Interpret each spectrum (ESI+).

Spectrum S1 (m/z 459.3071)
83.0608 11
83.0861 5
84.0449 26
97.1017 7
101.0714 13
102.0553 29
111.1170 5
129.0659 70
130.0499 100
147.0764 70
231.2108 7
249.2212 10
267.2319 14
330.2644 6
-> Likely formula C23H42N2O7 ([M+H]+, ion C23H43N2O7+). Confidence 0.99. Retention 6.7 min.
Peak formulas, by exact mass: 83.0608: C4H7N2+; 83.0861: C6H11+; 84.0449: C4H6NO+; 97.1017: C7H13+; 101.0714: C4H9N2O+; 102.0553: C4H8NO2+; 111.1170: C8H15+; 129.0659: C5H9N2O2+; 130.0499: C5H8NO3+; 147.0764: C5H11N2O3+; 231.2108: C17H27+; 249.2212: C17H29O+; 267.2319: C17H31O2+ (C6H12N2O5 lost); 330.2644: C18H36NO4+ (C5H7NO3 lost)

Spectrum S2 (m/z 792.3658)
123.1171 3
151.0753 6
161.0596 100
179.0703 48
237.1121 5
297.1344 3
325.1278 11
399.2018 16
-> Unassigned. Retention 6.4 min.

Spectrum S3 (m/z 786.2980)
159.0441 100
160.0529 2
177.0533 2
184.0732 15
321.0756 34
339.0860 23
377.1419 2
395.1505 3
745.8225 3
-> No confident match or formula. Retention 6.5 min.

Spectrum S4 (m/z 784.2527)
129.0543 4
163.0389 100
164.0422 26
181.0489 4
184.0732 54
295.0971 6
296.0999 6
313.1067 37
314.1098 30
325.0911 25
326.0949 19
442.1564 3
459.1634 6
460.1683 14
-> No confident match or formula. Retention 6.6 min.

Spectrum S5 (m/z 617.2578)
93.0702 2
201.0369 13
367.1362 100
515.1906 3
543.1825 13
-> Likely formula C30H42O12 ([M+Na]+, ion C30H42NaO12+). Confidence 0.91. Retention 6.8 min.
Peak formulas, by exact mass: 201.0369: C6H10NaO6+; 367.1362: C16H24NaO8+; 543.1825: C26H32NaO11+ (C4H10O lost)

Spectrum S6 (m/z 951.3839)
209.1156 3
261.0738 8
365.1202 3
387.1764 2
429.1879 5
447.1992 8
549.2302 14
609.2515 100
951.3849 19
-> No confident match or formula. Retention 6.2 min.

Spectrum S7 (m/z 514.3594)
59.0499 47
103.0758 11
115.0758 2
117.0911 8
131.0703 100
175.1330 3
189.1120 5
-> Likely formula C24H48O10 ([M+NH4]+, ion C24H52NO10+). Confidence 0.98. Retention 6.8 min.
Peak formulas, by exact mass: 59.0499: C3H7O+; 103.0758: C5H11O2+; 117.0911: C6H13O2+; 131.0703: C6H11O3+; 189.1120: C9H17O4+
Candidates for C24H48O10 [M+NH4]+, with the chance of each: CC(O)COC(C)COC(C)COC(C)COC(C)COC(C)COC(C)COC(C)C(=O)O (in silico): 0.16; CC(O)COC(C)COC(C)COC(C)C(=O)OC(C)COC(C)COC(C)COC(C)CO: 0.08; CC(O)COC(C)COC(C)COC(C)COC(C)COC(C)COC(C)COCCC(=O)O: 0.04; not listed: 0.72

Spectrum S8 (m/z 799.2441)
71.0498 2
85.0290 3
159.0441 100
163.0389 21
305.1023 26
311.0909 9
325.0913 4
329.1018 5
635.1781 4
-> No annotation. Retention 6.3 min.

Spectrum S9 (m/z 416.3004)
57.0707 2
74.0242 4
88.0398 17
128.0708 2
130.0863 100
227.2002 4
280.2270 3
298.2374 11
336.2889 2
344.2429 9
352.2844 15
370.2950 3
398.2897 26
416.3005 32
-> Likely formula C22H41NO6 ([M+H]+, ion C22H42NO6+). Confidence 0.77. Retention 6.3 min.
Peak formulas, by exact mass: 74.0242: C2H4NO2+; 88.0398: C3H6NO2+; 130.0863: C6H12NO2+; 298.2374: C17H32NO3+ (C5H10O3 lost); 344.2429: C18H34NO5+ (C4H8O lost); 352.2844: C21H38NO3+ (CH2O2 + H2O lost); 398.2897: C22H40NO5+ (H2O lost); 416.3005: C22H42NO6+ (precursor)

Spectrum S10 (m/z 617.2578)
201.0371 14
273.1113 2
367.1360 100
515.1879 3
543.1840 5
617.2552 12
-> Likely formula C30H42O12 ([M+Na]+, ion C30H42NaO12+). Confidence 0.91. Retention 6.7 min.
Peak formulas, by exact mass: 201.0371: C6H10NaO6+; 367.1360: C16H24NaO8+; 543.1840: C26H32NaO11+ (C4H10O lost); 617.2552: C30H42NaO12+ (precursor)

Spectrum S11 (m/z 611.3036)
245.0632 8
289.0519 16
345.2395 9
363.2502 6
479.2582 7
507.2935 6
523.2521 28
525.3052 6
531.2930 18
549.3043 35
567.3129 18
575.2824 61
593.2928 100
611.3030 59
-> Likely formula C29H48O12 ([M+Na]+, ion C29H48NaO12+). Confidence 0.96. Retention 6.1 min.
Peak formulas, by exact mass: 245.0632: C8H14NaO7+; 289.0519: C9H14NaO9+; 345.2395: C20H34NaO3+; 363.2502: C20H36NaO4+; 531.2930: C28H44NaO8+ (CH4O4 lost); 549.3043: C28H46NaO9+ (CH2O3 lost); 567.3129: C28H48NaO10+ (CO2 lost); 593.2928: C29H46NaO11+ (H2O lost); 611.3030: C29H48NaO12+ (precursor)

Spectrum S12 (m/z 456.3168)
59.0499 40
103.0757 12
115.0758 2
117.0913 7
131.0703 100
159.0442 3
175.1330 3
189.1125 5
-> Likely formula C21H42O9 ([M+NH4]+, ion C21H46NO9+). Confidence 0.99. Retention 6.3 min.
Peak formulas, by exact mass: 59.0499: C3H7O+; 103.0757: C5H11O2+; 117.0913: C6H13O2+; 131.0703: C6H11O3+; 189.1125: C9H17O4+
Candidates for C21H42O9 [M+NH4]+, with the chance of each: CC(O)COC(C)COC(C)COC(C)COC(C)COC(C)COC(C)C(=O)O (in silico): 0.15; CC(O)COC(C)COC(C)COC(C)COC(C)COC(C)COCCC(=O)O: 0.05; not listed: 0.80

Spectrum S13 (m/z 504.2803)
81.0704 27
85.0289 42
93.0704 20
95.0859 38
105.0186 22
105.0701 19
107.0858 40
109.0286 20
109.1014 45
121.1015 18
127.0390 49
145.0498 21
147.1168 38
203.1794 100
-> Likely formula C24H38O10 ([M+NH4]+, ion C24H42NO10+). Confidence 0.99. Retention 6.1 min.
Peak formulas, by exact mass: 81.0704: C6H9+; 85.0289: C4H5O2+; 93.0704: C7H9+; 95.0859: C7H11+; 105.0186: C3H5O4+; 105.0701: C8H9+; 107.0858: C8H11+; 109.0286: C6H5O2+; 109.1014: C8H13+; 121.1015: C9H13+; 127.0390: C6H7O3+; 145.0498: C6H9O4+; 147.1168: C11H15+; 203.1794: C15H23+

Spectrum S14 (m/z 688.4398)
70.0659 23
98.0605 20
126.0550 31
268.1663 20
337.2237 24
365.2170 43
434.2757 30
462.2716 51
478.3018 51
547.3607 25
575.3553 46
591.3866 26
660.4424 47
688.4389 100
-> Likely formula C35H57N7O7 ([M+H]+, ion C35H58N7O7+). Likely class: Carboxylic acids and derivatives. Confidence 1.00. Retention 6.1 min.
Peak formulas, by exact mass: 70.0659: C4H8N+; 98.0605: C5H8NO+; 126.0550: C6H8NO2+; 268.1663: C13H22N3O3+; 434.2757: C22H36N5O4+; 462.2716: C23H36N5O5+; 478.3018: C24H40N5O5+; 575.3553: C29H47N6O6+ (C6H11NO lost); 591.3866: C30H51N6O6+ (C5H7NO lost); 660.4424: C34H58N7O6+ (CO lost); 688.4389: C35H58N7O7+ (precursor)

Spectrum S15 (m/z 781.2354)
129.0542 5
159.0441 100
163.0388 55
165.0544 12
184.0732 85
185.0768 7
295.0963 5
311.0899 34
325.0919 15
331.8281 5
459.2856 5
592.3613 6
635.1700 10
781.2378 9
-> Not annotated. Retention 6.4 min.

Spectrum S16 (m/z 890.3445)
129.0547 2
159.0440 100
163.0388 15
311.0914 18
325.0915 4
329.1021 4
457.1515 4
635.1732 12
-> Not annotated. Retention 6.3 min.

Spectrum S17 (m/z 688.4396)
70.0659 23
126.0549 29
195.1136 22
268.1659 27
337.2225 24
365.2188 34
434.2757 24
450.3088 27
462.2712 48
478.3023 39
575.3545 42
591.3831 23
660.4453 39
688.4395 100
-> Likely formula C35H57N7O7 ([M+H]+, ion C35H58N7O7+). Likely class: Carboxylic acids and derivatives. Confidence 1.00. Retention 6.2 min.
Peak formulas, by exact mass: 70.0659: C4H8N+; 126.0549: C6H8NO2+; 195.1136: C10H15N2O2+; 268.1659: C13H22N3O3+; 365.2188: C18H29N4O4+; 434.2757: C22H36N5O4+; 450.3088: C23H40N5O4+; 462.2712: C23H36N5O5+; 478.3023: C24H40N5O5+; 575.3545: C29H47N6O6+ (C6H11NO lost); 660.4453: C34H58N7O6+ (CO lost); 688.4395: C35H58N7O7+ (precursor)

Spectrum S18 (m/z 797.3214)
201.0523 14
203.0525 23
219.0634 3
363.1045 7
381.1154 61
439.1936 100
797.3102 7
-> Unassigned. Retention 6.4 min.

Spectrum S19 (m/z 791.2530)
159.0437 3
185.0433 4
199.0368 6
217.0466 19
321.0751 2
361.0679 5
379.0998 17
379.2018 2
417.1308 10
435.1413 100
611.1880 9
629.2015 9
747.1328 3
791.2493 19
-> Unassigned. Retention 6.5 min.

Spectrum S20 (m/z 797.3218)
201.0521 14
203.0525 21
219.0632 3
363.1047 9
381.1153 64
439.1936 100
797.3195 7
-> Unassigned. Retention 6.4 min.

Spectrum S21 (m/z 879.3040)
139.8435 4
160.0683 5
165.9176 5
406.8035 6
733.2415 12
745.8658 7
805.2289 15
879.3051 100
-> Unassigned. Retention 6.3 min.

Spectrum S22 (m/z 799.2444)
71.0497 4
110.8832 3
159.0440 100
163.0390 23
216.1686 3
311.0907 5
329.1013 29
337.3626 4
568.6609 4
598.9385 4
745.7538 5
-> Unknown. Retention 6.2 min.

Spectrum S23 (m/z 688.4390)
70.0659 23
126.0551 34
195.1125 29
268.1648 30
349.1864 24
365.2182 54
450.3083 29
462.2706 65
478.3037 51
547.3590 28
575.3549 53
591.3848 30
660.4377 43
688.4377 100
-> Likely formula C35H57N7O7 ([M+H]+, ion C35H58N7O7+). Confidence 1.00. Retention 6.1 min.
Peak formulas, by exact mass: 70.0659: C4H8N+; 126.0551: C6H8NO2+; 195.1125: C10H15N2O2+; 349.1864: C17H25N4O4+; 365.2182: C18H29N4O4+; 450.3083: C23H40N5O4+; 462.2706: C23H36N5O5+; 478.3037: C24H40N5O5+; 547.3590: C28H47N6O5+ (C7H11NO2 lost); 575.3549: C29H47N6O6+ (C6H11NO lost); 591.3848: C30H51N6O6+ (C5H7NO lost); 688.4377: C35H58N7O7+ (precursor)

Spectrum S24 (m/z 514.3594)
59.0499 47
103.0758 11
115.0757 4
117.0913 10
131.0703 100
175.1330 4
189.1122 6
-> Likely formula C24H48O10 ([M+NH4]+, ion C24H52NO10+). Confidence 0.98. Retention 6.7 min.
Peak formulas, by exact mass: 59.0499: C3H7O+; 103.0758: C5H11O2+; 117.0913: C6H13O2+; 131.0703: C6H11O3+; 189.1122: C9H17O4+
Candidates for C24H48O10 [M+NH4]+, with the chance of each: CC(O)COC(C)COC(C)COC(C)COC(C)COC(C)COC(C)COC(C)C(=O)O (in silico): 0.16; CC(O)COC(C)COC(C)COC(C)C(=O)OC(C)COC(C)COC(C)COC(C)CO: 0.08; CC(O)COC(C)COC(C)COC(C)COC(C)COC(C)COC(C)COCCC(=O)O: 0.04; not listed: 0.72

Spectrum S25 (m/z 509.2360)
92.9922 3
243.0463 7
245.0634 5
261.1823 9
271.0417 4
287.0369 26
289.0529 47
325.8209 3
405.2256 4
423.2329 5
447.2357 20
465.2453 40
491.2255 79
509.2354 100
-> Likely formula C24H38O10 ([M+Na]+, ion C24H38NaO10+). Confidence 0.98. Retention 6.1 min.
Peak formulas, by exact mass: 245.0634: C8H14NaO7+; 261.1823: C15H26NaO2+; 271.0417: C9H12NaO8+; 287.0369: C9H12NaO9+; 289.0529: C9H14NaO9+; 447.2357: C23H36NaO7+ (CH2O3 lost); 465.2453: C23H38NaO8+ (CO2 lost); 491.2255: C24H36NaO9+ (H2O lost); 509.2354: C24H38NaO10+ (precursor)

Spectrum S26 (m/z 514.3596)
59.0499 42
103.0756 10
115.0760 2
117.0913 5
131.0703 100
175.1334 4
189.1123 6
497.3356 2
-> Likely formula C24H48O10 ([M+NH4]+, ion C24H52NO10+). Confidence 0.98. Retention 6.7 min.
Peak formulas, by exact mass: 59.0499: C3H7O+; 103.0756: C5H11O2+; 117.0913: C6H13O2+; 131.0703: C6H11O3+; 175.1334: C9H19O3+; 189.1123: C9H17O4+
Candidates for C24H48O10 [M+NH4]+, with the chance of each: CC(O)COC(C)COC(C)COC(C)COC(C)COC(C)COC(C)COC(C)C(=O)O (in silico): 0.16; CC(O)COC(C)COC(C)COC(C)C(=O)OC(C)COC(C)COC(C)COC(C)CO: 0.08; CC(O)COC(C)COC(C)COC(C)COC(C)COC(C)COC(C)COCCC(=O)O: 0.04; not listed: 0.72

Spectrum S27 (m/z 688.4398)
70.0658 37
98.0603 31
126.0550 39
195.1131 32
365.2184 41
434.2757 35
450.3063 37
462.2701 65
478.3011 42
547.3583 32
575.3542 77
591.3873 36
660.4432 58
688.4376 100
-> Likely formula C35H57N7O7 ([M+H]+, ion C35H58N7O7+). Likely class: Carboxylic acids and derivatives. Confidence 1.00. Retention 6.1 min.
Peak formulas, by exact mass: 70.0658: C4H8N+; 98.0603: C5H8NO+; 126.0550: C6H8NO2+; 195.1131: C10H15N2O2+; 365.2184: C18H29N4O4+; 434.2757: C22H36N5O4+; 547.3583: C28H47N6O5+ (C7H11NO2 lost); 575.3542: C29H47N6O6+ (C6H11NO lost); 591.3873: C30H51N6O6+ (C5H7NO lost); 660.4432: C34H58N7O6+ (CO lost); 688.4376: C35H58N7O7+ (precursor)

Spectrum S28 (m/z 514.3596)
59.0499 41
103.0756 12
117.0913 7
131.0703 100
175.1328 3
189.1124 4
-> Likely formula C24H48O10 ([M+NH4]+, ion C24H52NO10+). Confidence 0.98. Retention 6.7 min.
Peak formulas, by exact mass: 59.0499: C3H7O+; 103.0756: C5H11O2+; 117.0913: C6H13O2+; 131.0703: C6H11O3+; 189.1124: C9H17O4+
Candidates for C24H48O10 [M+NH4]+, with the chance of each: CC(O)COC(C)COC(C)COC(C)COC(C)COC(C)COC(C)COC(C)C(=O)O (in silico): 0.16; CC(O)COC(C)COC(C)COC(C)C(=O)OC(C)COC(C)COC(C)COC(C)CO: 0.08; CC(O)COC(C)COC(C)COC(C)COC(C)COC(C)COC(C)COCCC(=O)O: 0.04; not listed: 0.72

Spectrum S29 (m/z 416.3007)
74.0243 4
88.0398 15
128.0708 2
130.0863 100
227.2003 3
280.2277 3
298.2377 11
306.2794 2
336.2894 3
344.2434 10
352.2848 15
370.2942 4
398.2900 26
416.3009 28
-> Likely formula C22H41NO6 ([M+H]+, ion C22H42NO6+). Confidence 0.77. Retention 6.3 min.
Peak formulas, by exact mass: 88.0398: C3H6NO2+; 130.0863: C6H12NO2+; 298.2377: C17H32NO3+ (C5H10O3 lost); 344.2434: C18H34NO5+ (C4H8O lost); 352.2848: C21H38NO3+ (CH2O2 + H2O lost); 398.2900: C22H40NO5+ (H2O lost); 416.3009: C22H42NO6+ (precursor)

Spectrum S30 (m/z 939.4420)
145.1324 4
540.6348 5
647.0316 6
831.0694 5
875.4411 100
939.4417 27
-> No annotation. Retention 6.6 min.

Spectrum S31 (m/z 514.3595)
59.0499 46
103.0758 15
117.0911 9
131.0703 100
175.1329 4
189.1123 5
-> Likely formula C24H48O10 ([M+NH4]+, ion C24H52NO10+). Confidence 0.98. Retention 6.7 min.
Peak formulas, by exact mass: 59.0499: C3H7O+; 103.0758: C5H11O2+; 117.0911: C6H13O2+; 131.0703: C6H11O3+; 189.1123: C9H17O4+
Candidates for C24H48O10 [M+NH4]+, with the chance of each: CC(O)COC(C)COC(C)COC(C)COC(C)COC(C)COC(C)COC(C)C(=O)O (in silico): 0.16; CC(O)COC(C)COC(C)COC(C)C(=O)OC(C)COC(C)COC(C)COC(C)CO: 0.08; CC(O)COC(C)COC(C)COC(C)COC(C)COC(C)COC(C)COCCC(=O)O: 0.04; not listed: 0.72

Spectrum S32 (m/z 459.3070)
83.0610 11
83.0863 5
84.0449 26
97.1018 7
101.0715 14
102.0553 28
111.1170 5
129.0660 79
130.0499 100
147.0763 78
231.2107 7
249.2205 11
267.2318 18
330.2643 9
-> Likely formula C23H42N2O7 ([M+H]+, ion C23H43N2O7+). Confidence 0.99. Retention 6.7 min.
Peak formulas, by exact mass: 83.0610: C4H7N2+; 83.0863: C6H11+; 84.0449: C4H6NO+; 97.1018: C7H13+; 101.0715: C4H9N2O+; 102.0553: C4H8NO2+; 111.1170: C8H15+; 129.0660: C5H9N2O2+; 130.0499: C5H8NO3+; 147.0763: C5H11N2O3+; 231.2107: C17H27+; 249.2205: C17H29O+; 267.2318: C17H31O2+ (C6H12N2O5 lost); 330.2643: C18H36NO4+ (C5H7NO3 lost)

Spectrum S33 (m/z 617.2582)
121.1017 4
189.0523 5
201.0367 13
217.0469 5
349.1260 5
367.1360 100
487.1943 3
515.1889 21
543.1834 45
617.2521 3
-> Likely formula C30H42O12 ([M+Na]+, ion C30H42NaO12+). Confidence 0.90. Retention 6.7 min.
Peak formulas, by exact mass: 189.0523: C9H10NaO3+; 201.0367: C6H10NaO6+; 217.0469: C10H10NaO4+; 349.1260: C16H22NaO7+; 367.1360: C16H24NaO8+; 515.1889: C25H32NaO10+ (C5H10O2 lost); 543.1834: C26H32NaO11+ (C4H10O lost); 617.2521: C30H42NaO12+ (precursor)

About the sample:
Source: Rotheca myricoides
Acquired on: Orbitrap Fusion
Material: leaf
Setting: botanical garden, adult live plants
Study: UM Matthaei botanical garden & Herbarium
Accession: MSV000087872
